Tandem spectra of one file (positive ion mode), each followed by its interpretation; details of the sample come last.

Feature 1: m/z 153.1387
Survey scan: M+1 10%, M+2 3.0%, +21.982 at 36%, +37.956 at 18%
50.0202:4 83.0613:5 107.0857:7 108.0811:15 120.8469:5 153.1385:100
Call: Ion formula C9H17N2+; adduct and structure open. It comes off at 1.0 min.
Peaks: 83.0613 = C4H7N2+ loss of C5H10 | 107.0857 = C8H11+ loss of CH6N2 | 108.0811 = C7H10N+ loss of C2H7N | 153.1385 = precursor

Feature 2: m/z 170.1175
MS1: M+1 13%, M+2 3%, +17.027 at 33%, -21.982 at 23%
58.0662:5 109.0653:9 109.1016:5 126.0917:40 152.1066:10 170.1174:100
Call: Ion formula C9H16NO2+; adduct and structure open. It comes off at 1.1 min.
Peaks: 58.0662 = C3H8N+ loss of C6H8O2 | 109.0653 = C7H9O+ loss of C2H7NO | 109.1016 = C8H13+ loss of CH3NO2 | 126.0917 = C7H12NO+ loss of C2H4O | 152.1066 = C9H14NO+ loss of H2O | 170.1174 = precursor

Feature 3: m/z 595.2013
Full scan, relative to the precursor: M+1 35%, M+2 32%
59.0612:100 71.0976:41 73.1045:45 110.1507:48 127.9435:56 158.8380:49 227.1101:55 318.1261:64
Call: Unassigned. It comes off at 1.5 min.

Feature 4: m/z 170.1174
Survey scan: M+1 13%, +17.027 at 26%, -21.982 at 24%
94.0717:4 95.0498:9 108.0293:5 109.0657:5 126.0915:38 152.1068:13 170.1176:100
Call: Ion formula C9H16NO2+; adduct and structure open. It comes off at 1.3 min.
Peaks: 95.0498 = C6H7O+ loss of C3H9NO | 109.0657 = C7H9O+ loss of C2H7NO | 126.0915 = C7H12NO+ loss of C2H4O | 152.1068 = C9H14NO+ loss of H2O | 170.1176 = precursor

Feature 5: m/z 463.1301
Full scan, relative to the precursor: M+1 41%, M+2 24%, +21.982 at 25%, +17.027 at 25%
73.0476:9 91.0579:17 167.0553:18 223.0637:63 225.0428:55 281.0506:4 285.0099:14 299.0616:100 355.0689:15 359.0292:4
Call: Ion formula C23H22F3N2O3S+; adduct and structure open. It comes off at 1.6 min.
Peaks: 91.0579 = C4H11S+ | 299.0616 = C16H13NO3S+• | 355.0689 = C19H10F3N2O2+ loss of C4H12OS

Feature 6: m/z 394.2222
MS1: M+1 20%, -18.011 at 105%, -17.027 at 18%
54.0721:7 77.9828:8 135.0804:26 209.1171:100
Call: Bisphenol A bis(2,3-dihydroxypropyl) ether, CC(C)(c1ccc(OCC(O)CO)cc1)c1ccc(OCC(O)CO)cc1; C21H28O6, [M+NH4]+. No standard was run. It comes off at 2.0 min.
Candidates for C21H28O6 [M+NH4]+, with the chance of each: Bisphenol A bis(2,3-dihydroxypropyl) ether, CC(C)(c1ccc(OCC(O)CO)cc1)c1ccc(OCC(O)CO)cc1 (0.90) | something else (0.10)
Peaks: 135.0804 = C9H11O+ | 209.1171 = C12H17O3+ (piece *C(C)(C)c1ccc(OCC(O)CO)cc1)

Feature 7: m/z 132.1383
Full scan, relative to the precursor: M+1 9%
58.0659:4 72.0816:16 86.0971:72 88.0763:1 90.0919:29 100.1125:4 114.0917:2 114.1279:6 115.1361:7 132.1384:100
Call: Ion formula C7H18NO+; adduct and structure open. Likely class: Organonitrogen compounds. It comes off at 2.3 min.
Peaks: 58.0659 = C3H8N+ loss of C4H10O | 72.0816 = C4H10N+ loss of C3H8O | 86.0971 = C5H12N+ loss of C2H6O | 90.0919 = C4H12NO+ loss of C3H6 | 100.1125 = C6H14N+ loss of CH4O | 114.1279 = C7H16N+ loss of H2O | 132.1384 = precursor

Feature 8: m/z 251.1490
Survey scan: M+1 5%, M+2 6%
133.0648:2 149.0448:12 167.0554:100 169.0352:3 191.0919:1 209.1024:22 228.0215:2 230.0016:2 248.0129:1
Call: No confident match or formula. It comes off at 1.2 min.

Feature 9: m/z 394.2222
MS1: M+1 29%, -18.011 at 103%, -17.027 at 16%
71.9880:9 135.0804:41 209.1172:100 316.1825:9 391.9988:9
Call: Bisphenol A bis(2,3-dihydroxypropyl) ether, CC(C)(c1ccc(OCC(O)CO)cc1)c1ccc(OCC(O)CO)cc1; C21H28O6, [M+NH4]+. No standard was run. It comes off at 2.3 min.
Candidates for C21H28O6 [M+NH4]+, with the chance of each: Bisphenol A bis(2,3-dihydroxypropyl) ether, CC(C)(c1ccc(OCC(O)CO)cc1)c1ccc(OCC(O)CO)cc1 (0.90) | something else (0.10)
Peaks: 135.0804 = C9H11O+ | 209.1172 = C12H17O3+ (piece *C(C)(C)c1ccc(OCC(O)CO)cc1)

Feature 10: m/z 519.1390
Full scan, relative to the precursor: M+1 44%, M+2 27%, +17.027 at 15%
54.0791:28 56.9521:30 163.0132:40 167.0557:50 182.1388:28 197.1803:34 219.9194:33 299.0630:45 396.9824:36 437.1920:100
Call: No confident match or formula. It comes off at 0.9 min.

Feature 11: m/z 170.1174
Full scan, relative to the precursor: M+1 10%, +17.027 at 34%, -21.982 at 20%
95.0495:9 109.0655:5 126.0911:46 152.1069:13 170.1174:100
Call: Ion formula C9H16NO2+; adduct and structure open. It comes off at 1.5 min.
Peaks: 95.0495 = C6H7O+ loss of C3H9NO | 109.0655 = C7H9O+ loss of C2H7NO | 126.0911 = C7H12NO+ loss of C2H4O | 152.1069 = C9H14NO+ loss of H2O | 170.1174 = precursor

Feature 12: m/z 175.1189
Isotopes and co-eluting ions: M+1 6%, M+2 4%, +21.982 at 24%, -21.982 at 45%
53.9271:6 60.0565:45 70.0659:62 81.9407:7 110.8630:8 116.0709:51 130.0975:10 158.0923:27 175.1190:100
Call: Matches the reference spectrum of Arginine. Formula C6H14N4O2, ion [M+H]+, structure O=C(O)C(N)CCCNC(=N)N. It comes off at 0.6 min.
Peaks: 70.0659 = C4H8N+ loss of C2H7N3O2 | 116.0709 = C5H10NO2+ (piece *CCCC(N)C(=O)O) | 130.0975 = C5H12N3O+ loss of CH3NO | 158.0923 = C6H12N3O2+ loss of NH3 | 175.1190 = precursor

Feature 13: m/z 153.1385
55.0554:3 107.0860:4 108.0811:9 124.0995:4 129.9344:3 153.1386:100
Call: Ion formula C9H17N2+; adduct and structure open. It comes off at 1.3 min.
Peaks: 107.0860 = C8H11+ loss of CH6N2 | 108.0811 = C7H10N+ loss of C2H7N | 153.1386 = precursor

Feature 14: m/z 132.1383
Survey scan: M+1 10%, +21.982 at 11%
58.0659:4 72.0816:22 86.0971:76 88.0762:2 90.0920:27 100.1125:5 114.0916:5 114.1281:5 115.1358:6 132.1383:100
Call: Ion formula C7H18NO+; adduct and structure open. It comes off at 1.7 min.
Peaks: 58.0659 = C3H8N+ loss of C4H10O | 72.0816 = C4H10N+ loss of C3H8O | 86.0971 = C5H12N+ loss of C2H6O | 90.0920 = C4H12NO+ loss of C3H6 | 100.1125 = C6H14N+ loss of CH4O | 114.1281 = C7H16N+ loss of H2O | 132.1383 = precursor

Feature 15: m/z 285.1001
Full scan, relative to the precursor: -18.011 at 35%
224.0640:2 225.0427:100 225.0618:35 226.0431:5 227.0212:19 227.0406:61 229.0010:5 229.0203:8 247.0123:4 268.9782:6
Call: Unknown. It comes off at 1.8 min.

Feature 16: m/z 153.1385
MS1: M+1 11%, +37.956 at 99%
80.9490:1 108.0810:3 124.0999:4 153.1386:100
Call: Ion formula C9H17N2+; adduct and structure open. It comes off at 2.4 min.
Peaks: 108.0810 = C7H10N+ loss of C2H7N | 153.1386 = precursor

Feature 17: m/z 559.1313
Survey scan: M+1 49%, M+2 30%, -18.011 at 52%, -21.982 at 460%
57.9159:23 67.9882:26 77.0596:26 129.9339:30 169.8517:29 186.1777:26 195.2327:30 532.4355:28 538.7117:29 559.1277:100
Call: Not annotated. It comes off at 2.3 min.

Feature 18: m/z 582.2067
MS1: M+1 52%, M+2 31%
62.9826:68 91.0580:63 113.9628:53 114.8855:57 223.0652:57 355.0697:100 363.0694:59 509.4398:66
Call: No annotation. It comes off at 2.1 min.

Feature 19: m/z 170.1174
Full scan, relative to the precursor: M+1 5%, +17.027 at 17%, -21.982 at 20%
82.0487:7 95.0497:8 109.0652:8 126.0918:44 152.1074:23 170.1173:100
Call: Ion formula C9H16NO2+; adduct and structure open. It comes off at 1.8 min.
Peaks: 95.0497 = C6H7O+ loss of C3H9NO | 109.0652 = C7H9O+ loss of C2H7NO | 126.0918 = C7H12NO+ loss of C2H4O | 152.1074 = C9H14NO+ loss of H2O | 170.1173 = precursor

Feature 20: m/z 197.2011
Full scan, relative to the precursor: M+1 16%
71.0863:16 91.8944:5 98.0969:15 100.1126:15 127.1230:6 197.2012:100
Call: Ion formula C12H25N2+; adduct and structure open. It comes off at 2.3 min.
Peaks: 71.0863 = C5H11+ loss of C7H14N2 | 98.0969 = C6H12N+ loss of C6H13N | 100.1126 = C6H14N+ loss of C6H11N | 127.1230 = C7H15N2+ loss of C5H10 | 197.2012 = precursor

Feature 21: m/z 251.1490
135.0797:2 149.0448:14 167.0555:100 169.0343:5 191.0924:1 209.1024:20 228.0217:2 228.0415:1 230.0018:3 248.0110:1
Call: No annotation. It comes off at 1.8 min.

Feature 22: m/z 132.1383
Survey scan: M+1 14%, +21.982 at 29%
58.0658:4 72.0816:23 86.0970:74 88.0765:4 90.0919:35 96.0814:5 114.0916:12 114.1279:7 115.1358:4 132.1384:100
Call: Ion formula C7H18NO+; adduct and structure open. Likely class: Organonitrogen compounds. It comes off at 0.8 min.
Peaks: 58.0658 = C3H8N+ loss of C4H10O | 72.0816 = C4H10N+ loss of C3H8O | 86.0970 = C5H12N+ loss of C2H6O | 88.0765 = C4H10NO+ loss of C3H8 | 90.0919 = C4H12NO+ loss of C3H6 | 114.1279 = C7H16N+ loss of H2O | 132.1384 = precursor

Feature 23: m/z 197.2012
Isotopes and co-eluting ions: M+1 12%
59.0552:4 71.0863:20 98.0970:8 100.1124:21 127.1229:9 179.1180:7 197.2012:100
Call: Ion formula C12H25N2+; adduct and structure open. It comes off at 1.6 min.
Peaks: 71.0863 = C5H11+ loss of C7H14N2 | 98.0970 = C6H12N+ loss of C6H13N | 100.1124 = C6H14N+ loss of C6H11N | 127.1229 = C7H15N2+ loss of C5H10 | 197.2012 = precursor

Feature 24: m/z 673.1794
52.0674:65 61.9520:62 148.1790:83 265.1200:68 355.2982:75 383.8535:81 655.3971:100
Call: No confident match or formula. It comes off at 1.9 min.

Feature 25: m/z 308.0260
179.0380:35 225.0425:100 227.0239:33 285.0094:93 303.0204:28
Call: No confident match or formula. It comes off at 2.1 min.

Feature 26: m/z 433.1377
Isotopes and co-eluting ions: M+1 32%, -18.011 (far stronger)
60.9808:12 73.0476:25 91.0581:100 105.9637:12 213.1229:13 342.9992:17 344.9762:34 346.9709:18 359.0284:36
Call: No annotation. It comes off at 1.9 min.

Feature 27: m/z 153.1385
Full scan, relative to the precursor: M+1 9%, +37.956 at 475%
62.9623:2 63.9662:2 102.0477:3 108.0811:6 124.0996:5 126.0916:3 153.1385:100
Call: Ion formula C9H17N2+; adduct and structure open. It comes off at 1.5 min.
Peaks: 108.0811 = C7H10N+ loss of C2H7N | 153.1385 = precursor

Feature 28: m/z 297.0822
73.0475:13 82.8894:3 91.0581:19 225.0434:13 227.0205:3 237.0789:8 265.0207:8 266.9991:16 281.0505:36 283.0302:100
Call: Unassigned. It comes off at 2.0 min.

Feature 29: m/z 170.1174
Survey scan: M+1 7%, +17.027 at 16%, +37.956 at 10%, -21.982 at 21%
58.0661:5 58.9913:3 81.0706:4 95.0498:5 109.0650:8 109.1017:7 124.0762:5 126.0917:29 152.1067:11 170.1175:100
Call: Ion formula C9H16NO2+; adduct and structure open. It comes off at 0.8 min.
Peaks: 58.0661 = C3H8N+ loss of C6H8O2 | 81.0706 = C6H9+ loss of C3H7NO2 | 95.0498 = C6H7O+ loss of C3H9NO | 109.0650 = C7H9O+ loss of C2H7NO | 109.1017 = C8H13+ loss of CH3NO2 | 124.0762 = C7H10NO+ loss of C2H6O | 126.0917 = C7H12NO+ loss of C2H4O | 152.1067 = C9H14NO+ loss of H2O | 170.1175 = precursor

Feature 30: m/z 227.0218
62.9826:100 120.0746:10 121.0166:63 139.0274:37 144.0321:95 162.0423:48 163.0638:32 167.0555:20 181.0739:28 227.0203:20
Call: No confident match or formula. It comes off at 0.8 min.

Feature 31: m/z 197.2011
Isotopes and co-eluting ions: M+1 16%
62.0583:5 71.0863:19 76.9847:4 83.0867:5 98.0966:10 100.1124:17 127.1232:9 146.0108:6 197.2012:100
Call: Ion formula C12H25N2+; adduct and structure open. It comes off at 1.5 min.
Peaks: 71.0863 = C5H11+ loss of C7H14N2 | 83.0867 = C6H11+ loss of C6H14N2 | 98.0966 = C6H12N+ loss of C6H13N | 100.1124 = C6H14N+ loss of C6H11N | 127.1232 = C7H15N2+ loss of C5H10 | 197.2012 = precursor

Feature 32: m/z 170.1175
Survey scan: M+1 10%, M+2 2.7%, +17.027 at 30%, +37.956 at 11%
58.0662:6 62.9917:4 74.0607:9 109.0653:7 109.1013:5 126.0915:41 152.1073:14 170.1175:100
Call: Ion formula C9H16NO2+; adduct and structure open. It comes off at 0.9 min.
Peaks: 58.0662 = C3H8N+ loss of C6H8O2 | 74.0607 = C3H8NO+ loss of C6H8O | 109.0653 = C7H9O+ loss of C2H7NO | 109.1013 = C8H13+ loss of CH3NO2 | 126.0915 = C7H12NO+ loss of C2H4O | 152.1073 = C9H14NO+ loss of H2O | 170.1175 = precursor

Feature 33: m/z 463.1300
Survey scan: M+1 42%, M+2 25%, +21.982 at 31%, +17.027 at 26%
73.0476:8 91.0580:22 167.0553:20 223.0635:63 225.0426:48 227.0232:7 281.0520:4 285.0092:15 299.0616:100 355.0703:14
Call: Tentative composition C23H22F3N2O3S+. It comes off at 1.8 min.
Peaks: 91.0580 = C4H11S+ | 281.0520 = C16H7F2N2O+ loss of C7H15FO2S | 299.0616 = C16H13NO3S+• | 355.0703 = C19H10F3N2O2+ loss of C4H12OS

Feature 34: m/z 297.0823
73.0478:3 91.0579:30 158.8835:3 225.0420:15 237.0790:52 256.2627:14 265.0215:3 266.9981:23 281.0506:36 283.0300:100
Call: Unassigned. It comes off at 2.3 min.

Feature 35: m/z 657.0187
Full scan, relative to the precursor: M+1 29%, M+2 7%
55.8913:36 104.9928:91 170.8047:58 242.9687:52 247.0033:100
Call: Unassigned. It comes off at 0.7 min.

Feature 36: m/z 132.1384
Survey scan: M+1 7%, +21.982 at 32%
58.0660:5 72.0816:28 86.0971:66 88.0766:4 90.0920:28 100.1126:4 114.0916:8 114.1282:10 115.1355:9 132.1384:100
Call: C7H18NO+; most likely C7H17NO as [M+H]+. No structure assigned. Likely class: Organonitrogen compounds. It comes off at 1.0 min.
Candidates for C7H17NO [M+H]+, with the chance of each: N-methyl-N-propylpropan-1-amine oxide, CCC[N+](C)([O-])CCC (in silico) (0.13) | something else (0.87)
Peaks: 58.0660 = C3H8N+ loss of C4H10O | 72.0816 = C4H10N+ loss of C3H8O | 86.0971 = C5H12N+ loss of C2H6O | 88.0766 = C4H10NO+ loss of C3H8 | 90.0920 = C4H12NO+ loss of C3H6 | 100.1126 = C6H14N+ loss of CH4O | 114.1282 = C7H16N+ loss of H2O | 132.1384 = precursor

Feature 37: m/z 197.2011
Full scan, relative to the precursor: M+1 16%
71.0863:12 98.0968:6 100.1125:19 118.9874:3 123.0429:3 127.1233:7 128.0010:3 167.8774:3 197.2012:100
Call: Ion formula C12H25N2+; adduct and structure open. It comes off at 1.8 min.
Peaks: 71.0863 = C5H11+ loss of C7H14N2 | 98.0968 = C6H12N+ loss of C6H13N | 100.1125 = C6H14N+ loss of C6H11N | 127.1233 = C7H15N2+ loss of C5H10 | 197.2012 = precursor

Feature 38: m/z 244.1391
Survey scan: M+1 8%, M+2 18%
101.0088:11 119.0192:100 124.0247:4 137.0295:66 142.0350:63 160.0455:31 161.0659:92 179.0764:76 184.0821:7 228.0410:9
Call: No confident match or formula. It comes off at 2.1 min.

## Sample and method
Organism: Homo sapiens
MS platform: Thermo Scientific Q Exactive Orbitrap
This injection: method: lipidomics positive mode; material: cerebrospinal fluid; clinical group: secondary progressive multiple sclerosis; time: 6 months after transplantation; treatment: intracerebroventricular transplantation of allogeneic neural stem cells; time group: FU6
Dataset: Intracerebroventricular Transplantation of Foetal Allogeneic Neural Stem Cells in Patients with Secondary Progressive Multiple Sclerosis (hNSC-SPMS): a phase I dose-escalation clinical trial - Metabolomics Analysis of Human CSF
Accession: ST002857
